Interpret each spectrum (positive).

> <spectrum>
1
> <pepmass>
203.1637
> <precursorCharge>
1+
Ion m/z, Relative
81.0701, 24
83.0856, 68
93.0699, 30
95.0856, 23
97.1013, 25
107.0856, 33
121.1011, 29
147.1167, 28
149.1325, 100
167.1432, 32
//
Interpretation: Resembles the [M+H]+ spectrum of 3-hydroxylauric acid (CCCCCCCCCC(O)CC(=O)O, m/z 217.1798); the precursor differs by -CH2. (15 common, 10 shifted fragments) Formula C11H22O3, [M+H]+. Most simply one CH2 fewer (demethylated form or lower homolog), position undetermined. The formula is firmer than the structure. Elutes at 9.9 min.
Peaks: 81.0701 = C6H9+ | 83.0856 = C6H11+ | 93.0699 = C7H9+ | 95.0856 = C7H11+ | 97.1013 = C7H13+ | 107.0856 = C8H11+ loss of C3H12O3 | 121.1011 = C9H13+ loss of C2H10O3 | 149.1325 = C11H17+ loss of 3 H2O | 167.1432 = C11H19O+ loss of 2 H2O

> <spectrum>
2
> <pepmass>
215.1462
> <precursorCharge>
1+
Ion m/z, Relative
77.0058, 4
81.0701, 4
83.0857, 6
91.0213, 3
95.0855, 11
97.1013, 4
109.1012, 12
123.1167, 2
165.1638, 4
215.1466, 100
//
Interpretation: Likely formula C12H22OS ([M+H]+, ion C12H23OS+). Estimated probability 0.91. Elutes at 9.9 min.
Peaks: 77.0058 = C2H5OS+ | 81.0701 = C6H9+ | 83.0857 = C6H11+ | 91.0213 = C3H7OS+ | 95.0855 = C7H11+ | 97.1013 = C7H13+ | 109.1012 = C8H13+ | 123.1167 = C9H15+ loss of C3H8OS | 165.1638 = C12H21+ loss of H2OS | 215.1466 = precursor

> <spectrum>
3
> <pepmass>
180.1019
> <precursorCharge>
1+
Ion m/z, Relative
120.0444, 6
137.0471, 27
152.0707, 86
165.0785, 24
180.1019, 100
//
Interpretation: Likely formula C10H13NO2 ([M+H]+, ion C10H14NO2+). Likely class: Benzene and substituted derivatives. Estimated probability 1.00. Elutes at 9.9 min.
Peaks: 120.0444 = C7H6NO+ loss of C3H8O | 137.0471 = C7H7NO2+• | 152.0707 = C8H10NO2+ loss of C2H4 | 165.0785 = C9H11NO2+• | 180.1019 = precursor
Candidates for C10H13NO2 [M+H]+, with the chance of each: ethyl 4-(methylamino)benzoate, CCOC(=O)c1ccc(NC)cc1, p=0.46 | none of these, p=0.54

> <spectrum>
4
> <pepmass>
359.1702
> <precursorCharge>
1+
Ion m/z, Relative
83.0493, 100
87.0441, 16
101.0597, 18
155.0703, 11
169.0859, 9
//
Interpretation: Likely formula C17H26O8 ([M+H]+, ion C17H27O8+). Another ion of the same compound would help confirm this. Estimated probability 0.92. Elutes at 10.0 min.
Peaks: 83.0493 = C5H7O+ | 87.0441 = C4H7O2+ | 101.0597 = C5H9O2+ | 155.0703 = C8H11O3+ | 169.0859 = C9H13O3+

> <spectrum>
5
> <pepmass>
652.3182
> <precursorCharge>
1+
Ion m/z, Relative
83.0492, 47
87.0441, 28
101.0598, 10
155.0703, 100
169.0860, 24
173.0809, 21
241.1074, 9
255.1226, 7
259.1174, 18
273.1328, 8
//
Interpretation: Likely formula C29H46O15 ([M+NH4]+, ion C29H50NO15+). Likely class: Carboxylic acids and derivatives. Estimated probability 0.99. Elutes at 10.0 min.
Peaks: 83.0492 = C5H7O+ | 87.0441 = C4H7O2+ | 101.0598 = C5H9O2+ | 155.0703 = C8H11O3+ | 169.0860 = C9H13O3+ | 173.0809 = C8H13O4+ | 241.1074 = C12H17O5+ | 255.1226 = C13H19O5+ | 259.1174 = C12H19O6+ | 273.1328 = C13H21O6+

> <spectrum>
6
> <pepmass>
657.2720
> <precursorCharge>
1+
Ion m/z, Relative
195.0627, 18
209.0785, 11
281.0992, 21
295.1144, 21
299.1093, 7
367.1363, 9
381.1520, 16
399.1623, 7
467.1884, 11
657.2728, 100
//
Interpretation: Likely formula C29H46O15 ([M+Na]+, ion C29H46NaO15+). Likely class: Carboxylic acids and derivatives. Estimated probability 0.98. Elutes at 10.0 min.
Peaks: 195.0627 = C8H12NaO4+ | 209.0785 = C9H14NaO4+ | 281.0992 = C12H18NaO6+ | 295.1144 = C13H20NaO6+ | 299.1093 = C12H20NaO7+ | 367.1363 = C16H24NaO8+ | 381.1520 = C17H26NaO8+ | 399.1623 = C17H28NaO9+ | 657.2728 = precursor
Candidates for C29H46O15 [M+Na]+, with the chance of each: COC(=O)CC(C)OC(=O)CC(C)OC(=O)CC(C)OC(=O)CC(C)OC(=O)CC(C)OC(=O)CC(C)OC(=O)CC(C)O (in silico), p=0.18 | none of these, p=0.82

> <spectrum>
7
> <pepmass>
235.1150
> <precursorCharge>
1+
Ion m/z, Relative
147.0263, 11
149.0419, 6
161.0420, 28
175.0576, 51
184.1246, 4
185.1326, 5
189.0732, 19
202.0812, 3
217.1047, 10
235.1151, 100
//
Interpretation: The ion is C14H19OS+. Estimated probability 0.99. Elutes at 10.0 min.
Peaks: 147.0263 = C9H7S+ loss of C5H12O | 149.0419 = C9H9S+ loss of C5H10O | 161.0420 = C10H9S+ loss of C4H10O | 175.0576 = C11H11S+ loss of C3H8O | 185.1326 = C14H17+ loss of H2OS | 189.0732 = C12H13S+ loss of C2H6O | 217.1047 = C14H17S+ loss of H2O | 235.1151 = precursor

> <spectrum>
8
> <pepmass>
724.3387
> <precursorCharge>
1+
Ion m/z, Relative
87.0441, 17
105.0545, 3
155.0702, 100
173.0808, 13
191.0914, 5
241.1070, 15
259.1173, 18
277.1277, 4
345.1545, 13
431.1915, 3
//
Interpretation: Likely formula C32H50O17 ([M+NH4]+, ion C32H54NO17+). Likely class: Carboxylic acids and derivatives. Estimated probability 1.00. Elutes at 10.0 min.
Peaks: 87.0441 = C4H7O2+ | 155.0702 = C8H11O3+ | 173.0808 = C8H13O4+ | 191.0914 = C8H15O5+ | 241.1070 = C12H17O5+ | 259.1173 = C12H19O6+ | 277.1277 = C12H21O7+ | 345.1545 = C16H25O8+
Candidates for C32H50O17 [M+NH4]+, with the chance of each: CC(O)CC(=O)OC(C)CC(=O)OC(C)CC(=O)OC(C)CC(=O)OC(C)CC(=O)OC(C)CC(=O)OC(C)CC(=O)OC(C)CC(=O)O (in silico), p=0.24 | none of these, p=0.76

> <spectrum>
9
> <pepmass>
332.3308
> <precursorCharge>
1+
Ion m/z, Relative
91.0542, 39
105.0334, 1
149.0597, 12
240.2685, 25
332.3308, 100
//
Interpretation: The ion is C23H42N+. Likely class: Benzene and substituted derivatives. Estimated probability 1.00. Elutes at 10.0 min.
Peaks: 91.0542 = C7H7+ | 240.2685 = C16H34N+ loss of C7H8 | 332.3308 = precursor

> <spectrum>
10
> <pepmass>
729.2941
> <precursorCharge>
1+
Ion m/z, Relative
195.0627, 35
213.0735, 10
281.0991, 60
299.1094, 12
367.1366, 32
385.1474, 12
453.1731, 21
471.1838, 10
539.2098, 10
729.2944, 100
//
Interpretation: Likely formula C32H50O17 ([M+Na]+, ion C32H50NaO17+). Likely class: Carboxylic acids and derivatives. Estimated probability 1.00. Elutes at 10.0 min.
Peaks: 195.0627 = C8H12NaO4+ | 213.0735 = C8H14NaO5+ | 281.0991 = C12H18NaO6+ | 299.1094 = C12H20NaO7+ | 729.2944 = precursor
Candidates for C32H50O17 [M+Na]+, with the chance of each: CC(O)CC(=O)OC(C)CC(=O)OC(C)CC(=O)OC(C)CC(=O)OC(C)CC(=O)OC(C)CC(=O)OC(C)CC(=O)OC(C)CC(=O)O (in silico), p=0.23 | none of these, p=0.77

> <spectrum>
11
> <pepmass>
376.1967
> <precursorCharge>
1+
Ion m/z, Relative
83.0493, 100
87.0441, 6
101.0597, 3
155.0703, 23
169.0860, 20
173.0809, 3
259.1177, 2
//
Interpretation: Likely formula C17H26O8 ([M+NH4]+, ion C17H30NO8+). Likely class: Carboxylic acids and derivatives. Estimated probability 0.99. Elutes at 10.0 min.
Peaks: 83.0493 = C5H7O+ | 87.0441 = C4H7O2+ | 155.0703 = C8H11O3+ | 169.0860 = C9H13O3+
Candidates for C17H26O8 [M+NH4]+, with the chance of each: CC1CCC(=O)OC(C)CC(=O)OC(C)CC(=O)OC(C)CC(=O)O1 (in silico), p=0.16 | none of these, p=0.84

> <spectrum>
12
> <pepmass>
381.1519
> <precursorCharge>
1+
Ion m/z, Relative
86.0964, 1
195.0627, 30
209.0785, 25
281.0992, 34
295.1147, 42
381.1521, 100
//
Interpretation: Likely formula C17H26O8 ([M+Na]+, ion C17H26NaO8+). Estimated probability 0.98. Elutes at 10.1 min.
Peaks: 195.0627 = C8H12NaO4+ | 209.0785 = C9H14NaO4+ | 281.0992 = C12H18NaO6+ | 295.1147 = C13H20NaO6+ loss of C4H6O2 | 381.1521 = precursor
Candidates for C17H26O8 [M+Na]+, with the chance of each: CC1CCC(=O)OC(C)CC(=O)OC(C)CC(=O)OC(C)CC(=O)O1 (in silico), p=0.15 | CCC1CC(=O)OC(C)CC(=O)OC(C)CC(=O)OC(C)CC(=O)O1 (in silico), p=0.05 | none of these, p=0.80

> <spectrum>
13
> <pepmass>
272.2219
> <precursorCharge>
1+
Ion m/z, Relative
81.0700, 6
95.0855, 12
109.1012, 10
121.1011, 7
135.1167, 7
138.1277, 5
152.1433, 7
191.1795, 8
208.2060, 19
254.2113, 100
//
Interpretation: Likely formula C15H29NO3 ([M+H]+, ion C15H30NO3+). Estimated probability 0.98. Elutes at 10.1 min.
Peaks: 81.0700 = C6H9+ | 95.0855 = C7H11+ | 109.1012 = C8H13+ | 121.1011 = C9H13+ | 135.1167 = C10H15+ | 138.1277 = C9H16N+ | 152.1433 = C10H18N+ | 191.1795 = C14H23+ loss of CH7NO3 | 208.2060 = C14H26N+ loss of CH2O2 + H2O | 254.2113 = C15H28NO2+ loss of H2O
Candidates for C15H29NO3 [M+H]+, with the chance of each: 15-amino-15-oxopentadecanoic acid, NC(=O)CCCCCCCCCCCCCC(=O)O (in silico), p=0.16 | none of these, p=0.84

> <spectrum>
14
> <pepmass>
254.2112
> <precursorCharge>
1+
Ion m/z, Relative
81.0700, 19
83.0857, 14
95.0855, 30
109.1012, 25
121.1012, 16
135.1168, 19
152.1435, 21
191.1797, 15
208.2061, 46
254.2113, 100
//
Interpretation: The ion is C15H28NO2+. Estimated probability 0.99. Elutes at 10.1 min.
Peaks: 81.0700 = C6H9+ | 83.0857 = C6H11+ | 95.0855 = C7H11+ | 109.1012 = C8H13+ | 121.1012 = C9H13+ | 135.1168 = C10H15+ | 152.1435 = C10H18N+ | 191.1797 = C14H23+ loss of CH5NO2 | 208.2061 = C14H26N+ loss of CH2O2 | 254.2113 = precursor

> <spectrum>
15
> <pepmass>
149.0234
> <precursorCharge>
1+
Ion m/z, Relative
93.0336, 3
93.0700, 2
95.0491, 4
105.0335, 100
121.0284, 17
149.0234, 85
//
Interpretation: The ion is C8H5O3+. Estimated probability 1.00. Elutes at 10.2 min.
Peaks: 105.0335 = C7H5O+ loss of CO2 | 121.0284 = C7H5O2+ loss of CO | 149.0234 = precursor

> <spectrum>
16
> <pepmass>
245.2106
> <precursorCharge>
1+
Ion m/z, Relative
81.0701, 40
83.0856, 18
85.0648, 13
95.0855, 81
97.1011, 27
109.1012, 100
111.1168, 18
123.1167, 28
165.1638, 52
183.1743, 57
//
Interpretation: Likely formula C14H28O3 ([M+H]+, ion C14H29O3+). Estimated probability 0.86. Elutes at 10.2 min.
Peaks: 81.0701 = C6H9+ | 83.0856 = C6H11+ | 85.0648 = C5H9O+ | 95.0855 = C7H11+ | 97.1011 = C7H13+ | 109.1012 = C8H13+ | 111.1168 = C8H15+ | 123.1167 = C9H15+ | 165.1638 = C12H21+ loss of C2H8O3 | 183.1743 = C12H23O+ loss of C2H6O2

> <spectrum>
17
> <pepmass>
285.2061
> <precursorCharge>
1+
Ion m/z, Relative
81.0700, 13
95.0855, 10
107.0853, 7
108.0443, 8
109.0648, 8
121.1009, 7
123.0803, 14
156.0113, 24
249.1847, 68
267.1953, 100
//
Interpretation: The ion is C16H29O4+. Estimated probability 1.00. Elutes at 10.2 min.
Peaks: 81.0700 = C6H9+ | 95.0855 = C7H11+ | 107.0853 = C8H11+ | 109.0648 = C7H9O+ | 121.1009 = C9H13+ | 123.0803 = C8H11O+ | 249.1847 = C16H25O2+ loss of 2 H2O | 267.1953 = C16H27O3+ loss of H2O

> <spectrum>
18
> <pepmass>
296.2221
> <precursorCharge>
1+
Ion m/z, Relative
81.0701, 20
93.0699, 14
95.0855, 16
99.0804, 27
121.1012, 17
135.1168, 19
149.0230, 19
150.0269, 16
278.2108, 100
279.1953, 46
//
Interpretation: The ion is C17H30NO3+. Estimated probability 1.00. Elutes at 10.2 min.
Peaks: 81.0701 = C6H9+ | 93.0699 = C7H9+ | 95.0855 = C7H11+ | 99.0804 = C6H11O+ | 121.1012 = C9H13+ | 135.1168 = C10H15+ | 278.2108 = C17H28NO2+ loss of H2O | 279.1953 = C17H27O3+ loss of NH3

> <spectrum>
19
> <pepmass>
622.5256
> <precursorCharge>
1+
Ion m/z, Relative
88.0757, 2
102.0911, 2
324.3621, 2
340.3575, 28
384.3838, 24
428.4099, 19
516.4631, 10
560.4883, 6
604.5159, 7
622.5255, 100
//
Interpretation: C34H72NO8+ fits the precursor and fragments; [M+H]+ of C34H71NO8. Structure not assigned. Elutes at 10.2 min.
Peaks: 88.0757 = C4H10NO+ | 102.0911 = C5H12NO+ | 324.3621 = C22H46N+ | 340.3575 = C22H46NO+ | 384.3838 = C24H50NO2+ | 428.4099 = C26H54NO3+ | 516.4631 = C30H62NO5+ | 560.4883 = C32H66NO6+ loss of C2H6O2 | 604.5159 = C34H70NO7+ loss of H2O | 622.5255 = precursor

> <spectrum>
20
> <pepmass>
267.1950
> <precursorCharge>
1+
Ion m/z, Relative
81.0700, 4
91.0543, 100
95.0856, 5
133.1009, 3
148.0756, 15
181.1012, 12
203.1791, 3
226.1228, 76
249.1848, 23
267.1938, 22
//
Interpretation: The ion is C16H27O3+. Estimated probability 1.00. Elutes at 10.2 min.
Peaks: 81.0700 = C6H9+ | 91.0543 = C7H7+ | 95.0856 = C7H11+ | 249.1848 = C16H25O2+ loss of H2O | 267.1938 = precursor

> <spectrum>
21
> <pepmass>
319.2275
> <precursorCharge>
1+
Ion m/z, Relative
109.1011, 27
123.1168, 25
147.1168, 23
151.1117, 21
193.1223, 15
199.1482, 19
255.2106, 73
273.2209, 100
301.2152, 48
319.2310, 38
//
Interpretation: The ion is C20H31O3+. Likely class: Prenol lipids. Estimated probability 1.00. Elutes at 10.3 min.
Peaks: 109.1011 = C8H13+ | 123.1168 = C9H15+ | 147.1168 = C11H15+ | 151.1117 = C10H15O+ | 193.1223 = C12H17O2+ | 199.1482 = C15H19+ | 255.2106 = C19H27+ loss of CH2O2 + H2O | 273.2209 = C19H29O+ loss of CH2O2 | 301.2152 = C20H29O2+ loss of H2O

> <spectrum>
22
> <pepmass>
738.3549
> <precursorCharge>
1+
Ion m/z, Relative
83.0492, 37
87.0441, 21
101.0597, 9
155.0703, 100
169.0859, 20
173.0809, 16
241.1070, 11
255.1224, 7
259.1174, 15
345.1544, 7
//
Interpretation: Likely formula C33H52O17 ([M+NH4]+, ion C33H56NO17+). Likely class: Carboxylic acids and derivatives. Estimated probability 0.98. Elutes at 10.3 min.
Peaks: 83.0492 = C5H7O+ | 87.0441 = C4H7O2+ | 101.0597 = C5H9O2+ | 155.0703 = C8H11O3+ | 169.0859 = C9H13O3+ | 173.0809 = C8H13O4+ | 241.1070 = C12H17O5+ | 255.1224 = C13H19O5+ | 259.1174 = C12H19O6+ | 345.1544 = C16H25O8+

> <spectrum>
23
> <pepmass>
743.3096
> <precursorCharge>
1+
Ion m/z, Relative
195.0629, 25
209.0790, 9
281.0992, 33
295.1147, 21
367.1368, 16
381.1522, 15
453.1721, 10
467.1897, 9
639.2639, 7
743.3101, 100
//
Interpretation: Likely formula C33H52O17 ([M+Na]+, ion C33H52NaO17+). Likely class: Carboxylic acids and derivatives. Estimated probability 0.99. Elutes at 10.3 min.
Peaks: 195.0629 = C8H12NaO4+ | 209.0790 = C9H14NaO4+ | 281.0992 = C12H18NaO6+ | 295.1147 = C13H20NaO6+ | 453.1721 = C20H30NaO10+ | 743.3101 = precursor
Candidates for C33H52O17 [M+Na]+, with the chance of each: COC(=O)CC(C)OC(=O)CC(C)OC(=O)CC(C)OC(=O)CC(C)OC(=O)CC(C)OC(=O)CC(C)OC(=O)CC(C)OC(=O)CC(C)O (in silico), p=0.16 | none of these, p=0.84

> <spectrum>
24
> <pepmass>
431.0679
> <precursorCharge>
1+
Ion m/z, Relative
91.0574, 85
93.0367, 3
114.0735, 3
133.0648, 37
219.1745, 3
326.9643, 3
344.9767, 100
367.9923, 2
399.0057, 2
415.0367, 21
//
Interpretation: Unknown. Elutes at 10.3 min.

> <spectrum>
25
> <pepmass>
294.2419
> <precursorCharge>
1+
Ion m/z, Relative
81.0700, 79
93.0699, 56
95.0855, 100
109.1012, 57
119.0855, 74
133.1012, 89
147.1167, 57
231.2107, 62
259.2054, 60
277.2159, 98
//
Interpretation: The ion is C18H32NO2+. Estimated probability 0.94. Elutes at 10.3 min.
Peaks: 81.0700 = C6H9+ | 93.0699 = C7H9+ | 95.0855 = C7H11+ | 109.1012 = C8H13+ | 119.0855 = C9H11+ | 133.1012 = C10H13+ | 147.1167 = C11H15+ | 231.2107 = C17H27+ loss of CH5NO2 | 259.2054 = C18H27O+ loss of H2O + NH3 | 277.2159 = C18H29O2+ loss of NH3

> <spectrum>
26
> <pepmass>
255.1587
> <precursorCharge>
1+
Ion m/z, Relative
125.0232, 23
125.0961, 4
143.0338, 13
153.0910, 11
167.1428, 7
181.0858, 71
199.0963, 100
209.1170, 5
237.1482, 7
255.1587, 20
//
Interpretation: The ion is C14H23O4+. Estimated probability 0.99. Elutes at 10.3 min.
Peaks: 125.0232 = C6H5O3+ | 125.0961 = C8H13O+ | 143.0338 = C6H7O4+ | 153.0910 = C9H13O2+ | 167.1428 = C11H19O+ loss of C3H4O3 | 181.0858 = C10H13O3+ loss of C4H10O | 199.0963 = C10H15O4+ loss of C4H8 | 209.1170 = C12H17O3+ loss of C2H6O | 237.1482 = C14H21O3+ loss of H2O | 255.1587 = precursor

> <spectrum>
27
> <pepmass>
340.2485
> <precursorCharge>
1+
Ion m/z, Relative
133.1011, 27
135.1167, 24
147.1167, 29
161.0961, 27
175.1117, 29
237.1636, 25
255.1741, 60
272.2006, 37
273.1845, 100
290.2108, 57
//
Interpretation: The ion is C19H34NO4+. Estimated probability 0.99. Elutes at 10.3 min.
Peaks: 133.1011 = C10H13+ | 135.1167 = C10H15+ | 147.1167 = C11H15+ | 161.0961 = C11H13O+ | 175.1117 = C12H15O+ | 237.1636 = C18H21+ | 255.1741 = C18H23O+ loss of CH11NO3 | 272.2006 = C18H26NO+ loss of CH8O3 | 273.1845 = C18H25O2+ loss of CH9NO2 | 290.2108 = C18H28NO2+ loss of CH6O2

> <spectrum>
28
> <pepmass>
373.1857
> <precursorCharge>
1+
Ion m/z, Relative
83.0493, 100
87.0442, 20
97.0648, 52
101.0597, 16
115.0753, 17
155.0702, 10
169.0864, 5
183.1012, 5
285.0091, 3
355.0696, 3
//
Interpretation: The ion is C18H29O8+. Another ion of the same compound would help confirm this. Estimated probability 0.95. Elutes at 10.3 min.
Peaks: 83.0493 = C5H7O+ | 87.0442 = C4H7O2+ | 97.0648 = C6H9O+ | 101.0597 = C5H9O2+ | 115.0753 = C6H11O2+ | 155.0702 = C8H11O3+ | 169.0864 = C9H13O3+ | 183.1012 = C10H15O3+

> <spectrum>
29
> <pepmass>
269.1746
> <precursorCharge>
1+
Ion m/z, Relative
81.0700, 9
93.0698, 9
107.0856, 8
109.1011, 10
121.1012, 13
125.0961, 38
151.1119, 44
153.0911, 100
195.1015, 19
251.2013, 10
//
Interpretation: The ion is C15H25O4+. Estimated probability 1.00. Elutes at 10.3 min.
Peaks: 81.0700 = C6H9+ | 93.0698 = C7H9+ | 107.0856 = C8H11+ | 109.1011 = C8H13+ | 121.1012 = C9H13+ | 125.0961 = C8H13O+ | 151.1119 = C10H15O+ | 153.0911 = C9H13O2+ | 195.1015 = C11H15O3+ loss of C4H10O

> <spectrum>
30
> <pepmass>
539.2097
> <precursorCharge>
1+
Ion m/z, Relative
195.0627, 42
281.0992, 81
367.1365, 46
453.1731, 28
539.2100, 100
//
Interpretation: The ion is C24H36NaO12+. Estimated probability 1.00. Elutes at 10.3 min.
Peaks: 195.0627 = C8H12NaO4+ | 281.0992 = C12H18NaO6+ | 539.2100 = precursor

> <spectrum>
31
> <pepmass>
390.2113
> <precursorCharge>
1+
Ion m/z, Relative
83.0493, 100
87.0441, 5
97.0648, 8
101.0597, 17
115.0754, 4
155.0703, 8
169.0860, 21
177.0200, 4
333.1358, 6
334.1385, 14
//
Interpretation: Likely formula C18H28O8 ([M+NH4]+, ion C18H32NO8+). Likely class: Carboxylic acids and derivatives. Estimated probability 0.97. Elutes at 10.4 min.
Peaks: 83.0493 = C5H7O+ | 87.0441 = C4H7O2+ | 97.0648 = C6H9O+ | 101.0597 = C5H9O2+ | 115.0754 = C6H11O2+ | 155.0703 = C8H11O3+ | 169.0860 = C9H13O3+

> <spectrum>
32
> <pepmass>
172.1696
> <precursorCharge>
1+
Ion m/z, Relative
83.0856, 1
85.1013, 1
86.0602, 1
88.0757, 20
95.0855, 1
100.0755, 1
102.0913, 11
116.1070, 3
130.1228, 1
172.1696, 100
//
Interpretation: Likely formula C10H21NO ([M+H]+, ion C10H22NO+). Estimated probability 1.00. Elutes at 10.4 min.
Peaks: 85.1013 = C6H13+ loss of C4H9NO | 88.0757 = C4H10NO+ loss of C6H12 | 102.0913 = C5H12NO+ loss of C5H10 | 116.1070 = C6H14NO+ loss of C4H8 | 172.1696 = precursor
Candidates for C10H21NO [M+H]+, with the chance of each: Decanamide, CCCCCCCCCC(N)=O, p=0.20 | none of these, p=0.80

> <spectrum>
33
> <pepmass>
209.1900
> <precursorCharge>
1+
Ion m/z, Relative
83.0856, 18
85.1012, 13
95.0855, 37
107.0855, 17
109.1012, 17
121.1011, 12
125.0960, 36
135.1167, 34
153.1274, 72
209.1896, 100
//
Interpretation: The ion is C14H25O+. Estimated probability 1.00. Elutes at 10.4 min.
Peaks: 83.0856 = C6H11+ | 85.1012 = C6H13+ | 95.0855 = C7H11+ | 107.0855 = C8H11+ | 109.1012 = C8H13+ | 121.1011 = C9H13+ loss of C5H12O | 125.0960 = C8H13O+ loss of C6H12 | 135.1167 = C10H15+ loss of C4H10O | 153.1274 = C10H17O+ loss of C4H8 | 209.1896 = precursor
Candidates for C14H26O2 [M+H-H2O]+, with the chance of each: 2,4,7,9-Tetramethyl-5-decyne-4,7-diol, CC(C)CC(C)(O)C#CC(C)(O)CC(C)C, p=0.30 | none of these, p=0.70

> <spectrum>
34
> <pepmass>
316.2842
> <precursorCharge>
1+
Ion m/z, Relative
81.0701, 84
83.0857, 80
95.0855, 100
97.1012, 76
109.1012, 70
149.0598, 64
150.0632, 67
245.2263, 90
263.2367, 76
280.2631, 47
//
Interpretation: The ion is C18H38NO3+. Estimated probability 1.00. Elutes at 10.4 min.
Peaks: 81.0701 = C6H9+ | 83.0857 = C6H11+ | 95.0855 = C7H11+ | 97.1012 = C7H13+ | 109.1012 = C8H13+ | 245.2263 = C18H29+ loss of H9NO3 | 263.2367 = C18H31O+ loss of 2 H2O + NH3 | 280.2631 = C18H34NO+ loss of 2 H2O

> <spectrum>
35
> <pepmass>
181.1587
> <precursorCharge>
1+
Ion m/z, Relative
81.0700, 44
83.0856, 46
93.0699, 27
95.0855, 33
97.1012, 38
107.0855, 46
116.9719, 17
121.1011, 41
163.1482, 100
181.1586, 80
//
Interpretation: The ion is C12H21O+. Estimated probability 1.00. Elutes at 10.4 min.
Peaks: 81.0700 = C6H9+ | 83.0856 = C6H11+ loss of C6H10O | 93.0699 = C7H9+ loss of C5H12O | 95.0855 = C7H11+ loss of C5H10O | 97.1012 = C7H13+ loss of C5H8O | 107.0855 = C8H11+ loss of C4H10O | 121.1011 = C9H13+ loss of C3H8O | 163.1482 = C12H19+ loss of H2O | 181.1586 = precursor

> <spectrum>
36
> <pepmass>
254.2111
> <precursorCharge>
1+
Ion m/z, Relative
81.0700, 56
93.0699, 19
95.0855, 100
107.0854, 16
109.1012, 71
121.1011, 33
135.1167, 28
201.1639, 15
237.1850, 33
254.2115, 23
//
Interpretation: The ion is C15H28NO2+. Estimated probability 1.00. Elutes at 10.4 min.
Peaks: 81.0700 = C6H9+ | 93.0699 = C7H9+ | 95.0855 = C7H11+ | 107.0854 = C8H11+ | 109.1012 = C8H13+ | 121.1011 = C9H13+ | 135.1167 = C10H15+ | 201.1639 = C15H21+ loss of 2 H2O + NH3 | 237.1850 = C15H25O2+ loss of NH3 | 254.2115 = precursor

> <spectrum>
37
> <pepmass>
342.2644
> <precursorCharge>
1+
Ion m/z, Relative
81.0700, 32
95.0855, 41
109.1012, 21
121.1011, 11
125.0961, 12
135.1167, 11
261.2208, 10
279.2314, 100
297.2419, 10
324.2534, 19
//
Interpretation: The ion is C19H36NO4+. Estimated probability 0.99. Elutes at 10.5 min.
Peaks: 81.0700 = C6H9+ | 95.0855 = C7H11+ | 109.1012 = C8H13+ | 121.1011 = C9H13+ | 125.0961 = C8H13O+ | 135.1167 = C10H15+ | 261.2208 = C18H29O+ loss of CH7NO3 | 279.2314 = C18H31O2+ loss of CH5NO2 | 297.2419 = C18H33O3+ loss of CH3NO | 324.2534 = C19H34NO3+ loss of H2O

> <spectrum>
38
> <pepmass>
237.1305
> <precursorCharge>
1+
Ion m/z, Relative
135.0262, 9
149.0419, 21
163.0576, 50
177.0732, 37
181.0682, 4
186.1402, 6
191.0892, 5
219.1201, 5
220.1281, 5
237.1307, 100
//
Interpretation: The ion is C14H21OS+. Estimated probability 0.99. Elutes at 10.5 min.
Peaks: 135.0262 = C8H7S+ | 149.0419 = C9H9S+ loss of C5H12O | 163.0576 = C10H11S+ loss of C4H10O | 177.0732 = C11H13S+ loss of C3H8O | 181.0682 = C10H13OS+ loss of C4H8 | 186.1402 = C14H18+• | 191.0892 = C12H15S+ loss of C2H6O | 219.1201 = C14H19S+ loss of H2O | 220.1281 = C14H20S+• | 237.1307 = precursor
